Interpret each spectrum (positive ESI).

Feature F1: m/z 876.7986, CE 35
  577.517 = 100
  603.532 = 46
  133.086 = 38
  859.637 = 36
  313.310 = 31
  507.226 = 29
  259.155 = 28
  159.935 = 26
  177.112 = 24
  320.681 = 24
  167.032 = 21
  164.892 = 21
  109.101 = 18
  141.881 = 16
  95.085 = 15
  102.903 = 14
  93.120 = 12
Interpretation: The ion is C55H106NO6+. Class: Glycerolipids. Observed at 0.2 min.
Peaks:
- 95.085 C7H11+
- 109.101 C8H13+
- 259.155 C16H21NO2+•
- 313.310 C20H41O2+
- 577.517 C37H69O4+
- 603.532 C39H71O4+

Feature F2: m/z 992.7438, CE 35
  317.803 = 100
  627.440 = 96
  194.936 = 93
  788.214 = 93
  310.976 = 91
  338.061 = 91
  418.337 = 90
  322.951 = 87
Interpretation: No confident match or formula. Observed at 0.2 min.

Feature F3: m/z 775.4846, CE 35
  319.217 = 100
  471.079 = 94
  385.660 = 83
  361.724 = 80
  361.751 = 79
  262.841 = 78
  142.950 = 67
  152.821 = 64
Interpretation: No annotation. Observed at 0.3 min.

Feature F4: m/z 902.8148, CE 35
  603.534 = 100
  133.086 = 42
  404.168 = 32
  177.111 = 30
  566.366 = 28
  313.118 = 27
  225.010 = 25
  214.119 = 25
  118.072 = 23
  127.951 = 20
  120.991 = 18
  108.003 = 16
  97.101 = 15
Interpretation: Tentative composition C57H108NO6+. Observed at 0.3 min.
Peaks:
- 97.101 C7H13+
- 603.534 C39H71O4+

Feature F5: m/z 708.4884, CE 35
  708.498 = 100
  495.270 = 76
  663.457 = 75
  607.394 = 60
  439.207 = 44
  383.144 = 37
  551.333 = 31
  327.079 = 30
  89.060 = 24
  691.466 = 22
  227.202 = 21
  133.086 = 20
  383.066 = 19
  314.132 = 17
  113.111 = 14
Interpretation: Unassigned. Observed at 0.4 min.

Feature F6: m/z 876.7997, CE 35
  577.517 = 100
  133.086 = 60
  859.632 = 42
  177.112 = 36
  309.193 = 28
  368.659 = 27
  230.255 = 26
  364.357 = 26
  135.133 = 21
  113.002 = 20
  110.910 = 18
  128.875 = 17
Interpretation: The ion is C55H106NO6+. Observed at 0.4 min.
Peaks:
- 309.193 C17H27NO4+•
- 364.357 C24H46NO+
- 577.517 C37H69O4+

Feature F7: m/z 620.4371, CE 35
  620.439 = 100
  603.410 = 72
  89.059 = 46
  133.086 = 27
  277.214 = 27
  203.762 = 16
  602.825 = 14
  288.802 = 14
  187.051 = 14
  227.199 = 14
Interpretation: Ion C32H62NO10+, likely [M+NH4]+ of C32H58O10; structure open. Observed at 0.4 min.
Peaks:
- 89.059 C4H9O2+
- 277.214 C18H29O2+
- 603.410 C32H59O10+ loss of NH3
- 620.439 C32H62NO10+ (precursor)
Possible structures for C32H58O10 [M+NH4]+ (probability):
- Igepal CA, CC(C)(C)CC(C)(C)c1ccc(OCCOCCOCCOCCOCCOCCOCCOCCOCCO)cc1, p=0.35
- CCCCCCCCc1ccc(OCCOCCOCCOCCOCCOCCOCCOCCOCCO)cc1, p=0.17
- CCCCCCCCc1ccccc1OCCOCCOCCOCCOCCOCCOCCOCCOCCO, p=0.03
- something else, p=0.45

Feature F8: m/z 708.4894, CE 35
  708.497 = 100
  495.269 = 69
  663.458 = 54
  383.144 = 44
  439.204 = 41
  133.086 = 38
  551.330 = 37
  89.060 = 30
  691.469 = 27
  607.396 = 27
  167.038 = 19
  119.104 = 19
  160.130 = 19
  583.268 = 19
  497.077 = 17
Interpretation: Unknown. Observed at 0.6 min.

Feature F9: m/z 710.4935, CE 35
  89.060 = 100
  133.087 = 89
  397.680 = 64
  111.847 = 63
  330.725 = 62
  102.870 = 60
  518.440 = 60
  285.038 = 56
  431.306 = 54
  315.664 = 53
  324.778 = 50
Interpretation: No confident match or formula. Observed at 0.6 min.

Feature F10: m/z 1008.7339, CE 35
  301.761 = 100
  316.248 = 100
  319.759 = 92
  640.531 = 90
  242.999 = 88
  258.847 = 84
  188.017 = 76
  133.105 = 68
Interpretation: No confident match or formula. Observed at 0.6 min.

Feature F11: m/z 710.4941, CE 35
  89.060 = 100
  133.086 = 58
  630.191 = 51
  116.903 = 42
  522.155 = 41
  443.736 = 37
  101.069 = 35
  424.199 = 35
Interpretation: Not annotated. Observed at 0.7 min.

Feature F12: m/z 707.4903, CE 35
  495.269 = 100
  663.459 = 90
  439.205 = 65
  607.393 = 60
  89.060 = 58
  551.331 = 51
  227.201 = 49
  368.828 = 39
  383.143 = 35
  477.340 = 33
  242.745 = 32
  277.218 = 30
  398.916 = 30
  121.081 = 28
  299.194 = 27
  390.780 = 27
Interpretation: Unassigned. Observed at 0.8 min.

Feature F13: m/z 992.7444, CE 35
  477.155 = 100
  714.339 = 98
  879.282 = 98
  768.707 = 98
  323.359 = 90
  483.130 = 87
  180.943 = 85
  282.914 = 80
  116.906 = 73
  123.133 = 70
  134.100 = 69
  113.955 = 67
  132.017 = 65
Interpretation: Not annotated. Observed at 0.9 min.

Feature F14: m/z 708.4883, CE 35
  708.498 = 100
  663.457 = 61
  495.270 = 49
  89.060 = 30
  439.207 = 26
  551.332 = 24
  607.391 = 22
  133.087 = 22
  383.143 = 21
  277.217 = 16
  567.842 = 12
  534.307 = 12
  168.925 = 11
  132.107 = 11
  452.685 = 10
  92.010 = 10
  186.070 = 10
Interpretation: Not annotated. Observed at 0.9 min.

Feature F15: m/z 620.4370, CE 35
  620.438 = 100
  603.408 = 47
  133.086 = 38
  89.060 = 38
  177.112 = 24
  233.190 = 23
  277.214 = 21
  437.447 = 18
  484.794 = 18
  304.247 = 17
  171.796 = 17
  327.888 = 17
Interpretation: The ion is C32H62NO10+. Observed at 0.9 min.
Peaks:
- 89.060 C4H9O2+
- 177.112 C8H17O4+
- 277.214 C18H29O2+
- 304.247 C16H34NO4+
- 603.408 C32H59O10+ loss of NH3
- 620.438 C32H62NO10+ (precursor)

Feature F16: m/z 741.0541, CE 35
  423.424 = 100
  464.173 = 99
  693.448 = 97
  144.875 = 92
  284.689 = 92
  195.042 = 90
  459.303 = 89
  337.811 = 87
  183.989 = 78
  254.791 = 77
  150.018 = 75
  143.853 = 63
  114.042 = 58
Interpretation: Unassigned. Observed at 1.0 min.

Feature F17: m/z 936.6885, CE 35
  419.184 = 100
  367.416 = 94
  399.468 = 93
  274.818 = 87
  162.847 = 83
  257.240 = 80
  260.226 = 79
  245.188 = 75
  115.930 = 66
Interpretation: No annotation. Observed at 1.0 min.

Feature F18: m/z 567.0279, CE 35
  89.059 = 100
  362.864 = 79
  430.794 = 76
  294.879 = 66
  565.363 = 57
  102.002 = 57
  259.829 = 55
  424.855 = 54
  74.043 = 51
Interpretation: Not annotated. Observed at 1.1 min.

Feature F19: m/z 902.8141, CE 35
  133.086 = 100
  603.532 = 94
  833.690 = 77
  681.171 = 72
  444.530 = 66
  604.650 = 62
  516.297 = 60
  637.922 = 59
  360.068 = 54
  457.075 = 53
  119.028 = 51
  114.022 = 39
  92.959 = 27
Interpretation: Level 3: TG 54:3 | C57H104O6 | [M+NH4]+. Only the total of carbons and double bonds is known. Observed at 1.1 min.
Peaks:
- 603.532 C39H71O4+

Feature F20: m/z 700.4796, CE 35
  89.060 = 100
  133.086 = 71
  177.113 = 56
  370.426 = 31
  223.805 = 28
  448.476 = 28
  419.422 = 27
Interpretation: No annotation. Observed at 1.2 min.

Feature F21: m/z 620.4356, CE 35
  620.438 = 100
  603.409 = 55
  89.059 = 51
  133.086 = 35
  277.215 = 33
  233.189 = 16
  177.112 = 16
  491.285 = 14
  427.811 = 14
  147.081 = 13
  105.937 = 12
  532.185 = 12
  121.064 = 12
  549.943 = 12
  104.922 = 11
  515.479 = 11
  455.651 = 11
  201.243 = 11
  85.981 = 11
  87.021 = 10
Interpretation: Ion C32H62NO10+, likely [M+NH4]+ of C32H58O10; structure open. Observed at 1.2 min.
Peaks:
- 89.059 C4H9O2+
- 121.064 C8H9O+
- 147.081 C10H11O+
- 177.112 C8H17O4+
- 233.189 C16H25O+
- 277.215 C18H29O2+
- 491.285 C24H43O10+ loss of C8H19N
- 603.409 C32H59O10+ loss of NH3
- 620.438 C32H62NO10+ (precursor)
Possible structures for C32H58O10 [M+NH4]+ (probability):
- Igepal CA, CC(C)(C)CC(C)(C)c1ccc(OCCOCCOCCOCCOCCOCCOCCOCCOCCO)cc1, p=0.35
- CCCCCCCCc1ccc(OCCOCCOCCOCCOCCOCCOCCOCCOCCO)cc1, p=0.17
- CCCCCCCCc1ccccc1OCCOCCOCCOCCOCCOCCOCCOCCOCCO, p=0.03
- something else, p=0.45

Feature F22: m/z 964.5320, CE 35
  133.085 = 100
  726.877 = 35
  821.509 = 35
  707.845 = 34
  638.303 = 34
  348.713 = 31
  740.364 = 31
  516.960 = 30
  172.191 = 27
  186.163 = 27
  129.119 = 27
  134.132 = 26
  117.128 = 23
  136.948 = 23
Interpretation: Not annotated. Observed at 1.3 min.

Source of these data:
Species: Homo sapiens
Instrument: Obitrap ID-X Tribrid
Material: tibial bone
Method: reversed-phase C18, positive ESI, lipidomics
Decomposition stage: Skeletonised
Time: 219 days post-mortem
Clinical group: deceased body donor
Dataset: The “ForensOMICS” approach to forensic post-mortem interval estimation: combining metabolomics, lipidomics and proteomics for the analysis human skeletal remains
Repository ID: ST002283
